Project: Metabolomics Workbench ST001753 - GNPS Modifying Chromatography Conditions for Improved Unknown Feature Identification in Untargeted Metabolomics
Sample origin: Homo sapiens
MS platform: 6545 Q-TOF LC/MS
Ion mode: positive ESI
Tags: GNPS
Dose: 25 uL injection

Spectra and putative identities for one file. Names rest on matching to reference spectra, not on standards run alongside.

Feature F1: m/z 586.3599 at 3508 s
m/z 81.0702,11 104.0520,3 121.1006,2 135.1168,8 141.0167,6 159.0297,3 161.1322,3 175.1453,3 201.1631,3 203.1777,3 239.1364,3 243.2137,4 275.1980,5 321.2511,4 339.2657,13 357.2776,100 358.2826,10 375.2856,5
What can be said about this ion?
Ion C30H52NO10+, likely [M+NH4]+ of C30H48O10; structure open. (p = 0.95).
Peak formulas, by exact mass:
- 81.0702 C6H9+
- 135.1168 C10H15+
- 141.0167 C6H5O4+
- 275.1980 C18H27O2+
- 357.2776 C24H37O2+
- 375.2856 C24H39O3+
Possible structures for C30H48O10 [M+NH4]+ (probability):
- CC(CCC(=O)O)C1CCC2C3C(O)CC4CC(OC5OC(C(=O)O)C(O)C(O)C5O)CCC4(C)C3CCC12C 14%
- chenodeoxycholoyl-24-O-(beta-glucuronate), CC(CCC(=O)OC1OC(C(=O)O)C(O)C(O)C1O)C1CCC2C3C(O)CC4CC(O)CCC4(C)C3CCC12C 11%
- hyodeoxycholate 6-O-(beta-glucuronate), CC(CCC(=O)O)C1CCC2C3CC(OC4OC(C(=O)O)C(O)C(O)C4O)C4CC(O)CCC4(C)C3CCC12C 6%
- deoxycholic acid 3-glucuronide, CC(CCC(=O)O)C1CCC2C3CCC4CC(OC5OC(C(=O)O)C(O)C(O)C5O)CCC4(C)C3CC(O)C12C 5%
- something else 64%

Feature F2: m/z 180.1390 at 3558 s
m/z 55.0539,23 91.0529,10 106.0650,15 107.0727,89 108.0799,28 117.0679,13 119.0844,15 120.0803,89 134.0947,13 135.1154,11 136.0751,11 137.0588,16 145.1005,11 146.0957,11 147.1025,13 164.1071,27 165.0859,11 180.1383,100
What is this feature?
Composition C11H18NO+; not identified further. (p = 0.99).
Peak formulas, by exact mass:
- 55.0539 C4H7+
- 91.0529 C7H7+ (loss of C4H11NO)
- 106.0650 C7H8N+ (loss of C4H10O)
- 108.0799 C7H10N+ (loss of C4H8O)
- 119.0844 C9H11+ (loss of C2H7NO)
- 120.0803 C8H10N+ (loss of C3H8O)
- 135.1154 C10H15+ (loss of CH3NO)
- 136.0751 C8H10NO+ (loss of C3H8)
- 145.1005 C11H13+ (loss of H2O + NH3)
- 146.0957 C10H12N+ (loss of CH6O)
- 164.1071 C10H14NO+ (loss of CH4)
- 180.1383 C11H18NO+ (precursor)

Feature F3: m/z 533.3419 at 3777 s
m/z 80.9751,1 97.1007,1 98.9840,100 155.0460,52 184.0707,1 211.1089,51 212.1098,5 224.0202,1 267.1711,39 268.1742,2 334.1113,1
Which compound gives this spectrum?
Composition C24H55O8P2+; not identified further. (p = 0.93).
Peak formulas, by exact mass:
- 98.9840 H4O4P+
- 155.0460 C4H12O4P+
- 211.1089 C8H20O4P+
- 267.1711 C12H28O4P+
Possible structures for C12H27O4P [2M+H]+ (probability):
- Tributyl phosphate, CCCCOP(=O)(OCCCC)OCCCC 30%
- something else 70%

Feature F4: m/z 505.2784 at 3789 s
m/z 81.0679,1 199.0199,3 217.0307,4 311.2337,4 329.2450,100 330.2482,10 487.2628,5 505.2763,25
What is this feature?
Ion C26H42NaO8+, likely [M+Na]+ of C26H42O8; structure open. (p = 0.90).
Peak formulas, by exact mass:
- 217.0307 C6H10NaO7+
- 329.2450 C20H34NaO2+
- 487.2628 C26H40NaO7+ (loss of H2O)
- 505.2763 C26H42NaO8+ (precursor)

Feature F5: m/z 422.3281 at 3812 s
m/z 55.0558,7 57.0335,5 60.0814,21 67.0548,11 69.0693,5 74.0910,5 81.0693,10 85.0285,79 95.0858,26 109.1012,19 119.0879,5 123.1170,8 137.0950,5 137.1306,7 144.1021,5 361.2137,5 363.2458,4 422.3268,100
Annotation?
Composition C25H44NO4+; not identified further. (p = 1.00).
Peak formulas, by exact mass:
- 57.0335 C3H5O+
- 60.0814 C3H10N+
- 67.0548 C5H7+
- 69.0693 C5H9+
- 81.0693 C6H9+
- 85.0285 C4H5O2+
- 95.0858 C7H11+
- 109.1012 C8H13+
- 123.1170 C9H15+
- 137.0950 C9H13O+
- 144.1021 C7H14NO2+
- 422.3268 C25H44NO4+ (precursor)

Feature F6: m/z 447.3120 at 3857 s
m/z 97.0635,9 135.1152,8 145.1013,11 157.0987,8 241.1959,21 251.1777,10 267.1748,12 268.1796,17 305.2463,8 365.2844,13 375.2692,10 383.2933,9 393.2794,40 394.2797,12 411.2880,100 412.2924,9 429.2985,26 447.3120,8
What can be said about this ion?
Composition C27H43O5+; not identified further. (p = 0.98).
Peak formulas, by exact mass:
- 97.0635 C6H9O+
- 135.1152 C10H15+
- 145.1013 C11H13+
- 241.1959 C18H25+
- 305.2463 C20H33O2+
- 365.2844 C26H37O+ (loss of CH6O4)
- 375.2692 C27H35O+ (loss of H8O4)
- 383.2933 C26H39O2+ (loss of CH2O2 + H2O)
- 393.2794 C27H37O2+ (loss of 3 H2O)
- 411.2880 C27H39O3+ (loss of 2 H2O)
- 429.2985 C27H41O4+ (loss of H2O)
- 447.3120 C27H43O5+ (precursor)

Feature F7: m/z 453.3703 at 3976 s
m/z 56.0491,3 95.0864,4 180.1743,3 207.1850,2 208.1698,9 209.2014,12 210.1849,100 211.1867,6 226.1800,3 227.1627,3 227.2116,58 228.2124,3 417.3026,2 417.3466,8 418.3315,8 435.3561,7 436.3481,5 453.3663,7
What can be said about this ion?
Ion formula probably C26H49N2O4+. (p = 0.85).
Peak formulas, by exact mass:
- 95.0864 C7H11+
- 208.1698 C13H22NO+
- 209.2014 C13H25N2+
- 210.1849 C13H24NO+
- 227.2116 C13H27N2O+
- 417.3466 C26H45N2O2+ (loss of 2 H2O)
- 418.3315 C26H44NO3+ (loss of H2O + NH3)
- 435.3561 C26H47N2O3+ (loss of H2O)
- 453.3663 C26H49N2O4+ (precursor)

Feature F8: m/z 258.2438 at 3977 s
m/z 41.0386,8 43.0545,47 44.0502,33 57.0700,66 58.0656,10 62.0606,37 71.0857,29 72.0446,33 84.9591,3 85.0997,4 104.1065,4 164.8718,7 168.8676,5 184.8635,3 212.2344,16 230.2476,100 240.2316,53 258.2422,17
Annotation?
Ion C15H32NO2+, likely [M+H]+ of C15H31NO2; structure open. (p = 0.97).
Peak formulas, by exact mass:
- 41.0386 C3H5+
- 43.0545 C3H7+
- 44.0502 C2H6N+
- 57.0700 C4H9+
- 58.0656 C3H8N+
- 62.0606 C2H8NO+
- 71.0857 C5H11+
- 72.0446 C3H6NO+
- 104.1065 C5H14NO+
- 230.2476 C14H32NO+ (loss of CO)
- 240.2316 C15H30NO+ (loss of H2O)
- 258.2422 C15H32NO2+ (precursor)
Possible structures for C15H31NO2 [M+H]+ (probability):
- CCCCCCCCCCCCN(C=O)CCO (in silico) 12%
- something else 88%

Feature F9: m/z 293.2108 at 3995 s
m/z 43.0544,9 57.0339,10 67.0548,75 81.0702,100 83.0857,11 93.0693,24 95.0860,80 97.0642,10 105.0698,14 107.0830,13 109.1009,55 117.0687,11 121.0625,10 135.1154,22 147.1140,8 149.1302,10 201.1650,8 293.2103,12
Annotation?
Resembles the [M+H-H2O]+ spectrum of FA 17:2;O (m/z 265.2162); the precursor differs by +CO. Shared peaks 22, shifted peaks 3. That gives C18H29O3+. Treat the relationship as a lead only.
Peak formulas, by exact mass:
- 67.0548 C5H7+
- 81.0702 C6H9+
- 83.0857 C6H11+
- 93.0693 C7H9+
- 95.0860 C7H11+
- 97.0642 C6H9O+
- 105.0698 C8H9+
- 109.1009 C8H13+
- 117.0687 C9H9+
- 135.1154 C10H15+
- 293.2103 C18H29O3+ (precursor)

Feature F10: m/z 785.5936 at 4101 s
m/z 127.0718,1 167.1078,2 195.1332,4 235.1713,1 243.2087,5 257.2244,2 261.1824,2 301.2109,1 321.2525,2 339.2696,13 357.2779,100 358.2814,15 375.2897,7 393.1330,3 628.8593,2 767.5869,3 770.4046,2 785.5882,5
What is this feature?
Composition C48H81O8+; not identified further. (p = 0.99).
Peak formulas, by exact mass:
- 243.2087 C18H27+
- 339.2696 C24H35O+
- 357.2779 C24H37O2+
- 375.2897 C24H39O3+
- 785.5882 C48H81O8+ (precursor)
Possible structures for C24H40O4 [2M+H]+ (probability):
- Deoxycholic acid, CC(CCC(=O)O)C1CCC2C3CCC4CC(O)CCC4(C)C3CC(O)C12C 30%
- something else 70%

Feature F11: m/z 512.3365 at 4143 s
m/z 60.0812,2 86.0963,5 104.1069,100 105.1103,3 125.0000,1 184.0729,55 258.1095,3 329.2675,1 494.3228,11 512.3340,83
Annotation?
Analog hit: LPC 16:1 | [M+H]+ | delta +18.0106 | +H2O. 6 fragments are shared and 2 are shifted. That gives C24H51NO8P+. Probably water added: a hydrated form, or a less dehydrated ion of the same compound; the site is not known.
Peak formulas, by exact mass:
- 60.0812 C3H10N+
- 86.0963 C5H12N+
- 104.1069 C5H14NO+
- 125.0000 C2H6O4P+
- 184.0729 C5H15NO4P+
- 258.1095 C8H21NO6P+
- 329.2675 C19H37O4+
- 494.3228 C24H49NO7P+ (loss of H2O)
- 512.3340 C24H51NO8P+ (precursor)

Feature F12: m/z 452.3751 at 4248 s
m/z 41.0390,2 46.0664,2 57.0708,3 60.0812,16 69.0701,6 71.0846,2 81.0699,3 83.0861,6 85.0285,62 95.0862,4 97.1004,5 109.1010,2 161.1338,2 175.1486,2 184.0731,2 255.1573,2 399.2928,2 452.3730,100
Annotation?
Composition C27H50NO4+; not identified further. Likely class: Fatty Acyls. (p = 1.00).
Peak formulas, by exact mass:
- 57.0708 C4H9+
- 60.0812 C3H10N+
- 69.0701 C5H9+
- 81.0699 C6H9+
- 83.0861 C6H11+
- 85.0285 C4H5O2+
- 95.0862 C7H11+
- 97.1004 C7H13+
- 452.3730 C27H50NO4+ (precursor)

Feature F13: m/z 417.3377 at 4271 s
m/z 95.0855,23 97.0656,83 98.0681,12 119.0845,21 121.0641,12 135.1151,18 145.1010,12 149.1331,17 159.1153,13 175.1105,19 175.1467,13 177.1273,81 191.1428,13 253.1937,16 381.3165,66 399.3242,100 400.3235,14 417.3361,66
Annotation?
Ion C27H45O3+, likely [M+H]+ of C27H44O3; structure open. (p = 0.77).
Peak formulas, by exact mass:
- 95.0855 C7H11+
- 97.0656 C6H9O+
- 119.0845 C9H11+
- 121.0641 C8H9O+
- 135.1151 C10H15+
- 145.1010 C11H13+
- 149.1331 C11H17+
- 159.1153 C12H15+
- 175.1105 C12H15O+
- 175.1467 C13H19+
- 177.1273 C12H17O+
- 191.1428 C13H19O+
- 381.3165 C27H41O+ (loss of 2 H2O)
- 399.3242 C27H43O2+ (loss of H2O)
- 417.3361 C27H45O3+ (precursor)
Possible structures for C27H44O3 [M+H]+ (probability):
- 7alpha,26-dihydroxycholest-4-en-3-one, CC(CO)CCCC(C)C1CCC2C3C(O)CC4=CC(=O)CCC4(C)C3CCC12C 25%
- 7alpha,25-dihydroxy-4-cholesten-3-one, CC(CCCC(C)(C)O)C1CCC2C3C(O)CC4=CC(=O)CCC4(C)C3CCC12C 5%
- CC12CCC(=O)C=C1CC(CCCCCCCO)C1C2CCC2(C)C1CCC2(C)O 4%
- 7alpha,24-dihydroxycholest-4-en-3-one, CC(C)C(O)CCC(C)C1CCC2C3C(O)CC4=CC(=O)CCC4(C)C3CCC12C 3%
- something else 63%

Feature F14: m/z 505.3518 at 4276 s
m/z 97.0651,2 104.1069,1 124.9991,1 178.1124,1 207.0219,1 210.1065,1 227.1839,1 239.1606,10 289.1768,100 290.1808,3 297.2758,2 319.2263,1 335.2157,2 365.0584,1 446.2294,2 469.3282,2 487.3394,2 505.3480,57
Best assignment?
Ion C28H50NaO6+, likely [M+Na]+ of C28H50O6; structure open. (p = 0.94).
Peak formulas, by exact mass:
- 239.1606 C12H24NaO3+
- 289.1768 C16H26NaO3+
- 505.3480 C28H50NaO6+ (precursor)

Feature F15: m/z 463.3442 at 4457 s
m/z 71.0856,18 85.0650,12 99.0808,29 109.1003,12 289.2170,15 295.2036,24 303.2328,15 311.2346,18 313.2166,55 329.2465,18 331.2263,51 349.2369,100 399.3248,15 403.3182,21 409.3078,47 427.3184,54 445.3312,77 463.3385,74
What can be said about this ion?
Composition C28H47O5+; not identified further. (p = 0.97).
Peak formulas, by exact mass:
- 71.0856 C5H11+
- 85.0650 C5H9O+
- 99.0808 C6H11O+
- 109.1003 C8H13+
- 289.2170 C19H29O2+
- 303.2328 C20H31O2+
- 329.2465 C22H33O2+
- 331.2263 C21H31O3+
- 349.2369 C21H33O4+
- 399.3248 C27H43O2+ (loss of CH2O2 + H2O)
- 403.3182 C26H43O3+ (loss of C2H4O2)
- 409.3078 C28H41O2+ (loss of 3 H2O)
- 427.3184 C28H43O3+ (loss of 2 H2O)
- 445.3312 C28H45O4+ (loss of H2O)
- 463.3385 C28H47O5+ (precursor)

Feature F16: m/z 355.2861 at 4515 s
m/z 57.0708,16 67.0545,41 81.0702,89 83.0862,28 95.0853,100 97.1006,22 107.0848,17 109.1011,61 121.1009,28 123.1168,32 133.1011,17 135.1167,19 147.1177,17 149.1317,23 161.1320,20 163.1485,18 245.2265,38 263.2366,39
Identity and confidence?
Lipid MG 18:2 (C21H38O4, [M+H]+), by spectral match. Double-bond position and branching are not determined.
Peak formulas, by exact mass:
- 81.0702 C6H9+
- 83.0862 C6H11+
- 95.0853 C7H11+
- 97.1006 C7H13+
- 107.0848 C8H11+
- 109.1011 C8H13+
- 121.1009 C9H13+
- 123.1168 C9H15+
- 133.1011 C10H13+
- 135.1167 C10H15+
- 147.1177 C11H15+
- 149.1317 C11H17+
- 161.1320 C12H17+
- 163.1485 C12H19+
- 245.2265 C18H29+
- 263.2366 C18H31O+ (loss of C3H8O3)

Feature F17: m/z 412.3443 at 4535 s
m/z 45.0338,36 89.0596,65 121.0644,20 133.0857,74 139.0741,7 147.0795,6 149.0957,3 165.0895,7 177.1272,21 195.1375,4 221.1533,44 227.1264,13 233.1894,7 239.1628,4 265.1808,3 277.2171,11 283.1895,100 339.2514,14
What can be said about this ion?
Ion C24H46NO4+, likely [M+NH4]+ of C24H42O4; structure open. (p = 0.96).
Peak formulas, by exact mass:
- 45.0338 C2H5O+
- 121.0644 C8H9O+
- 139.0741 C8H11O2+
- 147.0795 C10H11O+
- 165.0895 C10H13O2+
- 177.1272 C12H17O+
- 221.1533 C14H21O2+
- 227.1264 C12H19O4+
- 239.1628 C14H23O3+
- 283.1895 C16H27O4+
- 339.2514 C20H35O4+ (loss of C4H11N)

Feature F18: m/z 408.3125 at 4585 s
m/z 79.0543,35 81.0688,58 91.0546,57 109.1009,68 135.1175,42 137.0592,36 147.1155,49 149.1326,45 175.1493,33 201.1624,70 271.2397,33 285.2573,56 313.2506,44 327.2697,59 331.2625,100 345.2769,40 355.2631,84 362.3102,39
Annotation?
Ion formula probably C24H42NO4+. (p = 0.84).
Peak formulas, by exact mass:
- 79.0543 C6H7+
- 81.0688 C6H9+
- 91.0546 C7H7+
- 109.1009 C8H13+
- 135.1175 C10H15+
- 137.0592 C8H9O2+
- 147.1155 C11H15+
- 149.1326 C11H17+
- 175.1493 C13H19+
- 201.1624 C15H21+
- 271.2397 C20H31+
- 285.2573 C21H33+
- 313.2506 C22H33O+ (loss of C2H9NO3)
- 327.2697 C23H35O+ (loss of CH7NO3)
- 331.2625 C22H35O2+ (loss of C2H7NO2)
- 345.2769 C23H37O2+ (loss of CH5NO2)
- 355.2631 C24H35O2+ (loss of 2 H2O + NH3)
Possible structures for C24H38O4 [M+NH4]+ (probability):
- 3a,7k-chenodeoxy-cholic-acid, CC(CCC(=O)O)C1CCC2C3C(=O)CC4CC(O)CCC4(C)C3CCC12C 11%
- 7alpha-hydroxy-3-oxo-5beta-cholan-24-oate, CC(CCC(=O)O)C1CCC2C3C(O)CC4CC(=O)CCC4(C)C3CCC12C 6%
- 12-Ketolithocholic acid, CC(CCC(=O)O)C1CCC2C3CCC4CC(O)CCC4(C)C3CC(=O)C12C 3%
- something else 80%

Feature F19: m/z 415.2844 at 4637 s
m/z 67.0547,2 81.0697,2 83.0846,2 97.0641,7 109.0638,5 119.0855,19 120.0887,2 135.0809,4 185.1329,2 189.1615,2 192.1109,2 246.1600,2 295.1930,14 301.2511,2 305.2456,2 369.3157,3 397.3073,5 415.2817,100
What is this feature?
Composition C24H40NaO4+; not identified further. Another ion of the same compound would help confirm this. (p = 0.91).
Peak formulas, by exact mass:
- 67.0547 C5H7+
- 81.0697 C6H9+
- 83.0846 C6H11+
- 97.0641 C6H9O+
- 109.0638 C7H9O+
- 119.0855 C9H11+
- 135.0809 C9H11O+
- 185.1329 C14H17+
- 415.2817 C24H40NaO4+ (precursor)

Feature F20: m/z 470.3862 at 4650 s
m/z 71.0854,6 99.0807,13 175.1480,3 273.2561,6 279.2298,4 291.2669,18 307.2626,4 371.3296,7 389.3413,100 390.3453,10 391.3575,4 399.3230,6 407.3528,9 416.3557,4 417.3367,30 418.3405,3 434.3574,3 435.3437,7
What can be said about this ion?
Ion formula probably C27H52NO5+. (p = 0.77).
Peak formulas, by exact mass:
- 71.0854 C5H11+
- 99.0807 C6H11O+
- 291.2669 C20H35O+
- 307.2626 C20H35O2+
- 371.3296 C26H43O+ (loss of CH9NO4)
- 389.3413 C26H45O2+ (loss of CH7NO3)
- 399.3230 C27H43O2+ (loss of H9NO3)
- 407.3528 C26H47O3+ (loss of CH5NO2)
- 416.3557 C27H46NO2+ (loss of 3 H2O)
- 417.3367 C27H45O3+ (loss of 2 H2O + NH3)
- 435.3437 C27H47O4+ (loss of H2O + NH3)

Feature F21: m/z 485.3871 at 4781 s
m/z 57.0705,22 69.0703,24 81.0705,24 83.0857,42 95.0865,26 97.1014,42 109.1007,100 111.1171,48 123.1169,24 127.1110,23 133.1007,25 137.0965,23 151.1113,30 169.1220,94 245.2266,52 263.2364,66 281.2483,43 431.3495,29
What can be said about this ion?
Composition C28H53O6+; not identified further. Another ion of the same compound would help confirm this. (p = 0.91).
Peak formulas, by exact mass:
- 57.0705 C4H9+
- 69.0703 C5H9+
- 81.0705 C6H9+
- 83.0857 C6H11+
- 95.0865 C7H11+
- 97.1014 C7H13+
- 109.1007 C8H13+
- 111.1171 C8H15+
- 123.1169 C9H15+
- 127.1110 C8H15O+
- 133.1007 C10H13+
- 137.0965 C9H13O+
- 151.1113 C10H15O+
- 169.1220 C10H17O2+
- 245.2266 C18H29+
- 263.2364 C18H31O+
- 281.2483 C18H33O2+
- 431.3495 C28H47O3+ (loss of 3 H2O)

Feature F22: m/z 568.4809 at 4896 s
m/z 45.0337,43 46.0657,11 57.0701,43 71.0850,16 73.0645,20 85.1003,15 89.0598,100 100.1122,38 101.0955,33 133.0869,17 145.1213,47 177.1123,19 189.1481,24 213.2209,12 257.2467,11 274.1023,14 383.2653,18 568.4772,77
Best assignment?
Composition C30H66NO8+; not identified further. (p = 1.00).
Peak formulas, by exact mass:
- 45.0337 C2H5O+
- 57.0701 C4H9+
- 71.0850 C5H11+
- 73.0645 C4H9O+
- 85.1003 C6H13+
- 101.0955 C6H13O+
- 145.1213 C8H17O2+
- 189.1481 C10H21O3+
- 213.2209 C14H29O+
- 257.2467 C16H33O2+
- 383.2653 C18H39O8+
- 568.4772 C30H66NO8+ (precursor)

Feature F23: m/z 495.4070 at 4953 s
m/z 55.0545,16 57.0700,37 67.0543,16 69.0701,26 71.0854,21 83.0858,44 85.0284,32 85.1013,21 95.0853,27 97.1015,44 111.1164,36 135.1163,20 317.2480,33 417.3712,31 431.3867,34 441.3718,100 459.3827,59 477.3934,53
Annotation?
Ion formula probably C30H55O5+. (p = 0.80).
Peak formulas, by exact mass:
- 55.0545 C4H7+
- 57.0700 C4H9+
- 67.0543 C5H7+
- 69.0701 C5H9+
- 71.0854 C5H11+
- 83.0858 C6H11+
- 85.0284 C4H5O2+
- 85.1013 C6H13+
- 95.0853 C7H11+
- 97.1015 C7H13+
- 111.1164 C8H15+
- 135.1163 C10H15+
- 417.3712 C28H49O2+ (loss of C2H6O3)
- 431.3867 C29H51O2+ (loss of CH2O2 + H2O)
- 441.3718 C30H49O2+ (loss of 3 H2O)
- 459.3827 C30H51O3+ (loss of 2 H2O)
- 477.3934 C30H53O4+ (loss of H2O)

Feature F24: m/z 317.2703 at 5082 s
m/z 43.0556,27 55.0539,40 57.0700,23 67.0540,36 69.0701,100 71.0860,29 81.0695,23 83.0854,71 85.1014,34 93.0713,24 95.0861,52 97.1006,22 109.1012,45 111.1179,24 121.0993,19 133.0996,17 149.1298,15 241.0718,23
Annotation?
Ion C18H37O4+, likely [M+H]+ of C18H36O4; structure open. Likely class: Fatty Acyls. (p = 1.00).
Peak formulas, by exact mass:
- 43.0556 C3H7+
- 55.0539 C4H7+
- 57.0700 C4H9+
- 67.0540 C5H7+
- 69.0701 C5H9+
- 71.0860 C5H11+
- 81.0695 C6H9+
- 83.0854 C6H11+
- 85.1014 C6H13+
- 93.0713 C7H9+
- 95.0861 C7H11+
- 97.1006 C7H13+
- 109.1012 C8H13+
- 111.1179 C8H15+
- 133.0996 C10H13+
Possible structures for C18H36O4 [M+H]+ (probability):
- 9,10-Dihydroxystearic acid, CCCCCCCCC(O)C(O)CCCCCCCC(=O)O 18%
- something else 82%

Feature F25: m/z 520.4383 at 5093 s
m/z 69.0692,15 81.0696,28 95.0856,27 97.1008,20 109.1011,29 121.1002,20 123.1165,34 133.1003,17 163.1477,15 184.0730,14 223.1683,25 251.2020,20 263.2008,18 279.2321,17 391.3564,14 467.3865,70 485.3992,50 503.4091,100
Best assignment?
Ion formula probably C32H58NO4+. (p = 0.73).
Peak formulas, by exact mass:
- 69.0692 C5H9+
- 81.0696 C6H9+
- 95.0856 C7H11+
- 97.1008 C7H13+
- 109.1011 C8H13+
- 121.1002 C9H13+
- 123.1165 C9H15+
- 133.1003 C10H13+
- 163.1477 C12H19+
- 223.1683 C14H23O2+
- 251.2020 C16H27O2+
- 263.2008 C17H27O2+
- 279.2321 C18H31O2+
- 391.3564 C26H47O2+
- 467.3865 C32H51O2+ (loss of 2 H2O + NH3)
- 485.3992 C32H53O3+ (loss of H2O + NH3)
- 503.4091 C32H55O4+ (loss of NH3)

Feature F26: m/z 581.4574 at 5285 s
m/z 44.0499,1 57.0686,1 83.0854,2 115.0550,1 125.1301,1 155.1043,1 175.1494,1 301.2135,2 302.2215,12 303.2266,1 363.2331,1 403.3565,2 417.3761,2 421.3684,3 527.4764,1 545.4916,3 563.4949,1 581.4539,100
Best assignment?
Composition C36H62NaO4+; not identified further. Another ion of the same compound would help confirm this. (p = 0.94).
Peak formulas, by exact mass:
- 57.0686 C4H9+
- 83.0854 C6H11+
- 115.0550 C9H7+
- 155.1043 C7H16NaO2+
- 175.1494 C13H19+
- 417.3761 C28H49O2+
- 581.4539 C36H62NaO4+ (precursor)

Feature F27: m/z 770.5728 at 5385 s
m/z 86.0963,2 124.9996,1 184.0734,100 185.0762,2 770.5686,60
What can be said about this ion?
Ion C43H81NO8P+, likely [M+H]+ of C43H80NO8P; structure open. Likely class: Glycerophospholipids. (p = 0.98).
Peak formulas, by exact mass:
- 184.0734 C5H15NO4P+
- 770.5686 C43H81NO8P+ (precursor)

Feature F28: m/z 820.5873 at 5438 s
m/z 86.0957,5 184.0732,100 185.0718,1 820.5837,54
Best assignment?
Ion C47H83NO8P+, likely [M+H]+ of C47H82NO8P; structure open. Likely class: Glycerophospholipids. (p = 0.97).
Peak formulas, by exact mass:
- 86.0957 C5H12N+
- 184.0732 C5H15NO4P+
- 820.5837 C47H83NO8P+ (precursor)

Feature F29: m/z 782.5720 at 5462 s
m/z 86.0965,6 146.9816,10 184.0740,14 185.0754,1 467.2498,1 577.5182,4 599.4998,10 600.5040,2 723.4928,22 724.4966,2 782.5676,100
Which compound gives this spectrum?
[M+Na]+ of PC 34:1, C42H82NO8P. (p = 0.94).
Peak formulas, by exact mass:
- 86.0965 C5H12N+
- 146.9816 C2H5NaO4P+
- 723.4928 C39H73NaO8P+ (loss of C3H9N)
- 782.5676 C42H82NNaO8P+ (precursor)
